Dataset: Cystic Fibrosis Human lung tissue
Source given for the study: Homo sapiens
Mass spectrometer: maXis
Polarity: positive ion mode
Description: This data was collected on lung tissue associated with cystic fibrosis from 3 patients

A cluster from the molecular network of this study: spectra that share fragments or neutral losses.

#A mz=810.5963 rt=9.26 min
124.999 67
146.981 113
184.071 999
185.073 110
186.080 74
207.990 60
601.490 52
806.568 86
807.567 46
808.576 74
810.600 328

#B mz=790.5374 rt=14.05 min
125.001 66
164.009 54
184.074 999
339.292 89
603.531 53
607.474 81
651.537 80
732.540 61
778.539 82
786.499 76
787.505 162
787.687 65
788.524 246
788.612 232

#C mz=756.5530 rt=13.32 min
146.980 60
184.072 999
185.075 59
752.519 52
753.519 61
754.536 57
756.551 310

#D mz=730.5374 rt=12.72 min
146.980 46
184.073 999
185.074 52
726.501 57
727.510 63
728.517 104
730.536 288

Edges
C = D +C2H2 (26.016)
A = C +C4H6 (54.043)
B = D +C5 (60.000)

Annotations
C: Ion C42H79NO8P+, likely [M+H]+ of C42H78NO8P; structure open.
D: Ion C40H77NO8P+, likely [M+H]+ of C40H76NO8P; structure open.
A: Ion C46H85NO8P+, likely [M+H]+ of C46H84NO8P; structure open. Class: Glycerophospholipids.
B: Best ion formula, uncertain: C45H77NO8P+.
